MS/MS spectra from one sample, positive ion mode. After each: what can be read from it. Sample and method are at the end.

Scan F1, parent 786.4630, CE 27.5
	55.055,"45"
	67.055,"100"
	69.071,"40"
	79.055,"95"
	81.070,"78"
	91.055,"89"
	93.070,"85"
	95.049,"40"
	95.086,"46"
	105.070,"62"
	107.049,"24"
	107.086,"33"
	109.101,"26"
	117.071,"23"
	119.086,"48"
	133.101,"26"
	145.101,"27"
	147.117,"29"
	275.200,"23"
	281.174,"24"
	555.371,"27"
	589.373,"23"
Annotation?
Peaks explained: 91.055 C7H7+, 79.055 C6H7+, 67.055 C5H7+. C40H68NO14+ fits the precursor and fragments; [M+NH4]+ of C40H64O14. Structure not assigned.

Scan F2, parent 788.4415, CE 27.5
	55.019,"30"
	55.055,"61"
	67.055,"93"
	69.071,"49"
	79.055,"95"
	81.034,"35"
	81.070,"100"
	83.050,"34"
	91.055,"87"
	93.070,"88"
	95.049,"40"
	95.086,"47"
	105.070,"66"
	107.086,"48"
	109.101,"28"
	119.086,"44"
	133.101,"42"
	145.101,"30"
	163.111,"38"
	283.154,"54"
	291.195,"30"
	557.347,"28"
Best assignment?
Peaks explained: 105.070 C8H9+, 93.070 C7H9+, 91.055 C7H7+, 81.070 C6H9+, 79.055 C6H7+, 67.055 C5H7+. Level 4: C39H62O15 | [M+NH4]+.

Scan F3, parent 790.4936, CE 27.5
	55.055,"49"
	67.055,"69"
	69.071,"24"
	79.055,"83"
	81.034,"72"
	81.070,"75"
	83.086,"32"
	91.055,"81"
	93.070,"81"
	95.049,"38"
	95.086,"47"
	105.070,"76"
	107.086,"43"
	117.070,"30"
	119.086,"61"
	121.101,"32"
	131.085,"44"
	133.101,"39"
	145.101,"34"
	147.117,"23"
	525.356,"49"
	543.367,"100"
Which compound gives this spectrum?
Assigned ions: 105.070 C8H9+, 93.070 C7H9+, 91.055 C7H7+, 81.070 C6H9+, 81.034 C5H5O+, 79.055 C6H7+. Ion C40H72NO14+; neutral C40H68O14, RDBE 7; structure open.

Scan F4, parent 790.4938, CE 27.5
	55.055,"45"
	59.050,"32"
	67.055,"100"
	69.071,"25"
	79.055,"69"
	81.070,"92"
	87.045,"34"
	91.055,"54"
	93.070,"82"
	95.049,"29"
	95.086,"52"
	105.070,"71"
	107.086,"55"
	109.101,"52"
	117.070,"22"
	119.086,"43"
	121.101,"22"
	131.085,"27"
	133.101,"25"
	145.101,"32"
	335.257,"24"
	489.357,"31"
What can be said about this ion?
Ion C40H72NO14+; neutral C40H68O14, RDBE 7; structure open.

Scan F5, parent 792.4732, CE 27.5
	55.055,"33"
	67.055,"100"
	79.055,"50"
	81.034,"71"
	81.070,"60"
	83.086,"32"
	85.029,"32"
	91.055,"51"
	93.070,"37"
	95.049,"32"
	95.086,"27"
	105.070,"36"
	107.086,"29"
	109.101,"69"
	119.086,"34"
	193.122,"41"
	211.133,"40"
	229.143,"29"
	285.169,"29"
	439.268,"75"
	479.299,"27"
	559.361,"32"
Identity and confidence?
Fragments: 439.268 C24H39O7+, 109.101 C8H13+, 91.055 C7H7+, 81.070 C6H9+, 81.034 C5H5O+, 67.055 C5H7+. C39H70NO15+; most likely C39H66O15 as [M+NH4]+. No structure assigned.

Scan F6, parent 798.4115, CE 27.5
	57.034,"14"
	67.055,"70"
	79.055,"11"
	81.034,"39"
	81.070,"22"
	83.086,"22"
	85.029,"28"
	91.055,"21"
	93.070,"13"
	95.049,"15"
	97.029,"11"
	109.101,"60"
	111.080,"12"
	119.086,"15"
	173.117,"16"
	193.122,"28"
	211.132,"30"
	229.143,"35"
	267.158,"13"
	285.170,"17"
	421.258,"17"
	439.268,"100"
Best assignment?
Peaks explained: 439.268 C24H39O7+, 109.101 C8H13+, 81.034 C5H5O+, 67.055 C5H7+. C36H64NO18+; most likely C36H60O18 as [M+NH4]+. No structure assigned. Likely class: Fatty Acyls.

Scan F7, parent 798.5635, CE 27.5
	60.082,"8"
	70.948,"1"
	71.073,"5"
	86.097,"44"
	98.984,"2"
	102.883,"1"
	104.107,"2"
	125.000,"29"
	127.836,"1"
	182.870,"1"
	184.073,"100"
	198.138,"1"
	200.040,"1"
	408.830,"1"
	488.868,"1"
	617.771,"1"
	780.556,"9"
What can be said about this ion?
Fragment formulas: 780.556 C44H79NO8P+, 184.073 C5H15NO4P+, 125.000 C2H6O4P+, 86.097 C5H12N+, 60.082 C3H10N+. [M+H]+ of PC 36:4;O, C44H80NO9P.

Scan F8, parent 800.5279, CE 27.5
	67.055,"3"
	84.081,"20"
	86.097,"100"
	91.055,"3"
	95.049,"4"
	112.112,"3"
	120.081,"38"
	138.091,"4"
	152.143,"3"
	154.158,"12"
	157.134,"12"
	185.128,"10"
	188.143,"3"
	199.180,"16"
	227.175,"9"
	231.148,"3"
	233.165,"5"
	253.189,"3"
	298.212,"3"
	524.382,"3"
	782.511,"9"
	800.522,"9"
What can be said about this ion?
C42H70N7O8+; most likely C42H69N7O8 as [M+H]+. No structure assigned. Likely class: Carboxylic acids and derivatives.

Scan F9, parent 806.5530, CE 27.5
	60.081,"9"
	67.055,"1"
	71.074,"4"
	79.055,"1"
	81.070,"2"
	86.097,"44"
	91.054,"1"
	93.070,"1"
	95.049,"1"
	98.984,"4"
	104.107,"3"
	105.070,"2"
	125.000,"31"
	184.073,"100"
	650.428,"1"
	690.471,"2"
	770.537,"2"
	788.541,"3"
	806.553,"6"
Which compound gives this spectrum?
Fragments: 184.073 C5H15NO4P+, 125.000 C2H6O4P+, 86.097 C5H12N+, 60.081 C3H10N+. The ion is C42H81NO11P+. Likely class: Glycerophospholipids.

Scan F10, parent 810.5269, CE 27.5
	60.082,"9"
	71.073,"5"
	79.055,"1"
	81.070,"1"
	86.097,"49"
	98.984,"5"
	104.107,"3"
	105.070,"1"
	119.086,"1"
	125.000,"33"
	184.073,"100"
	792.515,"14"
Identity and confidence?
The ion is C44H77NO10P+. Likely class: Glycerophospholipids.
Ranked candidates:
- CCCCCC=CCC1C=CC(=O)C1=CC1OC1CCCC(=O)OC(COC(=O)CCCCCCCCCCCCCCC)COP(=O)(O)OCC[N+](C)(C)C as [M]+, p=0.09
- CCC=CCC=CC=CC(O)CCCCCCCC(=O)OCC(COP(=O)(O)OCC[N+](C)(C)C)OC(=O)CCCCCCCCc1oc(CCC)c(C)c1C as [M+H]+, p=0.05
- CCC=CCC=CC=CC(O)CCCCCCCC(=O)OC(COC(=O)CCCCCCCCc1oc(CCC)c(C)c1C)COP(=O)(O)OCC[N+](C)(C)C as [M+H]+, p=0.04
- CCC=CCC(O)C=CC=CCCCCCCCC(=O)OCC(COP(=O)(O)OCC[N+](C)(C)C)OC(=O)CCCCCCCCc1oc(CCC)c(C)c1C as [M+H]+, p=0.03
- none of these, p=0.79

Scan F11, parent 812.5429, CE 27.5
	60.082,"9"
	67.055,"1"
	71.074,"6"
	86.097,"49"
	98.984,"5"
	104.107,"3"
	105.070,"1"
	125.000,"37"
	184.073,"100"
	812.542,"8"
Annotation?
Fragments: 184.073 C5H15NO4P+, 86.097 C5H12N+. The ion is C44H79NO10P+. Likely class: Glycerophospholipids.

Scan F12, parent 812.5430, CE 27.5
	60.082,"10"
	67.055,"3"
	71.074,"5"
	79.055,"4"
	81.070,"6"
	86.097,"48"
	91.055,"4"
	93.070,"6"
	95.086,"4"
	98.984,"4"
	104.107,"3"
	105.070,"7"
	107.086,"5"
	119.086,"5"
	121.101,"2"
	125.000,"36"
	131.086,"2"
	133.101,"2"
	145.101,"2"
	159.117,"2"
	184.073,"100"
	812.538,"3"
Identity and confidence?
Peaks explained: 184.073 C5H15NO4P+, 125.000 C2H6O4P+, 86.097 C5H12N+. The ion is C44H79NO10P+. Likely class: Glycerophospholipids.

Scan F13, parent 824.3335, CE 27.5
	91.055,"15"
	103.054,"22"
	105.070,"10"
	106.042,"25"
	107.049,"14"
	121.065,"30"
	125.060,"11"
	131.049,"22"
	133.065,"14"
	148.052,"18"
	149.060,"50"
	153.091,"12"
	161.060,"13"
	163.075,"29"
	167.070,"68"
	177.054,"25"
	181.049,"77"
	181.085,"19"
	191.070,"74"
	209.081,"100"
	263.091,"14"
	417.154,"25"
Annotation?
Main product ions: 209.081 C11H13O4+, 181.049 C9H9O4+. C39H54NO18+; most likely C39H50O18 as [M+NH4]+. No structure assigned. Likely class: Lignan glycosides.

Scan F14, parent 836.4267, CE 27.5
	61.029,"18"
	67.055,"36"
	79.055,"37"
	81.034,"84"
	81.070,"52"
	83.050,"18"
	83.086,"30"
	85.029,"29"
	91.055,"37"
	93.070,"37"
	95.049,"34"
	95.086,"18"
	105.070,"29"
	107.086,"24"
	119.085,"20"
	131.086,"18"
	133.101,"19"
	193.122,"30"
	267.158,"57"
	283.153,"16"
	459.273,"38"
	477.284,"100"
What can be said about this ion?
Assigned ions: 477.284 C27H41O7+, 459.273 C27H39O6+, 267.158 C15H23O4+, 81.070 C6H9+, 81.034 C5H5O+, 79.055 C6H7+. C39H66NO18+; most likely C39H62O18 as [M+NH4]+. No structure assigned.

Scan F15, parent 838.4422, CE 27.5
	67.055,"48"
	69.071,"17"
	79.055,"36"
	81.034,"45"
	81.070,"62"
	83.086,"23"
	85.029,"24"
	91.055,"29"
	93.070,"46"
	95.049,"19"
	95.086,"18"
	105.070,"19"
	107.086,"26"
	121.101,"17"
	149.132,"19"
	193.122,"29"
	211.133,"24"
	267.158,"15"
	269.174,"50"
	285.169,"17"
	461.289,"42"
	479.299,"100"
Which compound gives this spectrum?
Peaks explained: 479.299 C27H43O7+, 81.070 C6H9+. C39H68NO18+; most likely C39H64O18 as [M+NH4]+. No structure assigned.

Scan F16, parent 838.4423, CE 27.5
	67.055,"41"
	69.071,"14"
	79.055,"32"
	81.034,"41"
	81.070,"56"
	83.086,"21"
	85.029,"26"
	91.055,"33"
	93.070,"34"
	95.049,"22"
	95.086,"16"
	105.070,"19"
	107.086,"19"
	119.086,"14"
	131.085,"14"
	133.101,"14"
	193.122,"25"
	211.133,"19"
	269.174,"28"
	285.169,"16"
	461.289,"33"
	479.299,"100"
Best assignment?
Main product ions: 479.299 C27H43O7+, 81.070 C6H9+. C39H68NO18+; most likely C39H64O18 as [M+NH4]+. No structure assigned.

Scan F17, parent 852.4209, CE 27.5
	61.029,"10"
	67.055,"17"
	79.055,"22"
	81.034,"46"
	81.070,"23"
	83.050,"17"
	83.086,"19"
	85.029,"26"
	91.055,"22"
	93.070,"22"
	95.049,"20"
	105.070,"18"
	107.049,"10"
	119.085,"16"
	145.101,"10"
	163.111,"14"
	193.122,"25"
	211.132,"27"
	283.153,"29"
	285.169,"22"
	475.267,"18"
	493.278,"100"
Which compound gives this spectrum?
Fragments: 493.278 C27H41O8+, 283.153 C15H23O5+, 211.132 C12H19O3+, 193.122 C12H17O2+, 85.029 C4H5O2+, 81.034 C5H5O+. C39H66NO19+; most likely C39H62O19 as [M+NH4]+. No structure assigned.

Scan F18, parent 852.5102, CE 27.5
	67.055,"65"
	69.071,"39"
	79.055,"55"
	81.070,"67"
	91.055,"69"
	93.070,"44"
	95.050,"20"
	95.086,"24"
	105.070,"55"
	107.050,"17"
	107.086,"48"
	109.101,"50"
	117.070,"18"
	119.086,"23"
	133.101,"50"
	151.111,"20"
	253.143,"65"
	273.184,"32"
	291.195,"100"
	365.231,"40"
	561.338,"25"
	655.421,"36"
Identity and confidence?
Fragment formulas: 291.195 C18H27O3+, 253.143 C14H21O4+, 105.070 C8H9+, 91.055 C7H7+, 81.070 C6H9+, 67.055 C5H7+. The ion is C45H74NO14+.

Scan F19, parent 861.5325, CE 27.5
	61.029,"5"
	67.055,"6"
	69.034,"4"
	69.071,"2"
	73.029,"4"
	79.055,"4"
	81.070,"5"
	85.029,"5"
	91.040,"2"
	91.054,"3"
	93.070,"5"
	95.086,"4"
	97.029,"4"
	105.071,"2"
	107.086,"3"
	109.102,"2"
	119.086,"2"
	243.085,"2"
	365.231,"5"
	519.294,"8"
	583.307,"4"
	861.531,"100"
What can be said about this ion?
Fragments: 67.055 C5H7+, 61.029 C2H5O2+. C46H78NaO13+; most likely C46H78O13 as [M+Na]+. No structure assigned.

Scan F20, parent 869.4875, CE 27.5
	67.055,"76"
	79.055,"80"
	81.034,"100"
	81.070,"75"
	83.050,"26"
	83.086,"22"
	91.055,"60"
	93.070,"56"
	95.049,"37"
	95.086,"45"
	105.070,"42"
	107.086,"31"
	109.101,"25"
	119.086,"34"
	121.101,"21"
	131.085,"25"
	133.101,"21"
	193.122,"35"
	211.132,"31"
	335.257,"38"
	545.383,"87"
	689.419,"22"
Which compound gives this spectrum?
Fragments: 545.383 C33H53O6+, 81.034 C5H5O+, 79.055 C6H7+, 67.055 C5H7+. The ion is C45H73O16+.

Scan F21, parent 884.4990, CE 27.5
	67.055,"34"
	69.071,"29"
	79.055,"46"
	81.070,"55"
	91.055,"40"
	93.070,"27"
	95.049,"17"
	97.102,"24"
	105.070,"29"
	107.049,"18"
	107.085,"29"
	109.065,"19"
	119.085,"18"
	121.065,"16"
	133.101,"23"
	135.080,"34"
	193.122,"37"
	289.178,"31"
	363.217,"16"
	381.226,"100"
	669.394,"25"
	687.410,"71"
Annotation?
The ion is C45H74NO16+.

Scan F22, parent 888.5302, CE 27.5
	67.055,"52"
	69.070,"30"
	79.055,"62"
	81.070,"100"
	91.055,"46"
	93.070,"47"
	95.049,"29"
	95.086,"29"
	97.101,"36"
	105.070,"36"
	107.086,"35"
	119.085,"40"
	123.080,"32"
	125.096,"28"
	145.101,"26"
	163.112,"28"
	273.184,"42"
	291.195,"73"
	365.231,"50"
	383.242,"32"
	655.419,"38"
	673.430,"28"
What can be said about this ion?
Fragments: 365.231 C21H33O5+, 291.195 C18H27O3+, 93.070 C7H9+, 81.070 C6H9+, 79.055 C6H7+, 67.055 C5H7+. C45H78NO16+; most likely C45H74O16 as [M+NH4]+. No structure assigned.

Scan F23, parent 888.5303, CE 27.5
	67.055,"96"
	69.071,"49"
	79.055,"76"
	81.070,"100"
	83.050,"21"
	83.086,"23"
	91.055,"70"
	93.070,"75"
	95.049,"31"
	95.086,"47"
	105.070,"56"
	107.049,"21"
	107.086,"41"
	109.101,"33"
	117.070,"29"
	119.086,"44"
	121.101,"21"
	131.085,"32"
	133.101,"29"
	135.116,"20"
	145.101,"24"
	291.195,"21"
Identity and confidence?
Peaks explained: 105.070 C8H9+, 93.070 C7H9+, 91.055 C7H7+, 81.070 C6H9+, 79.055 C6H7+, 67.055 C5H7+. C45H78NO16+ fits the precursor and fragments; [M+NH4]+ of C45H74O16. Structure not assigned.

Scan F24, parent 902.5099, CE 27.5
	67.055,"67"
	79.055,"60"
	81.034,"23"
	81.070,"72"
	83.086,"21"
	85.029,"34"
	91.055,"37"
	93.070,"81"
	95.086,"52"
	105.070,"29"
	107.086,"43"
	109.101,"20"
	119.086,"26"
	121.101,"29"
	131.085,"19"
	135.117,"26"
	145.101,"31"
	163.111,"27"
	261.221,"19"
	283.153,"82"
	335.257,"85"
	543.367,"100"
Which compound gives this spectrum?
Main product ions: 543.367 C33H51O6+, 335.257 C21H35O3+, 283.153 C15H23O5+, 93.070 C7H9+, 81.070 C6H9+, 67.055 C5H7+. C45H76NO17+; most likely C45H72O17 as [M+NH4]+. No structure assigned.

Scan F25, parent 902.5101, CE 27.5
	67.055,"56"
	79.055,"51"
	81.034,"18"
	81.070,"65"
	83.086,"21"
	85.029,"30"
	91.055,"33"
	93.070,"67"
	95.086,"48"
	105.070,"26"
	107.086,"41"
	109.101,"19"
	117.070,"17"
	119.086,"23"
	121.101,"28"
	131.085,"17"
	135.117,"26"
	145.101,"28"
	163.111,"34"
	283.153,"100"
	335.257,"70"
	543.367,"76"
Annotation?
Peaks explained: 543.367 C33H51O6+, 335.257 C21H35O3+, 283.153 C15H23O5+, 93.070 C7H9+. C45H76NO17+; most likely C45H72O17 as [M+NH4]+. No structure assigned.

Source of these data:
Organism listed for the study: Cercis glabra
Mass spectrometer: Q Exactive
Title: Reference metabolome of Cercis glabra, several tissues, redundant spectra removed
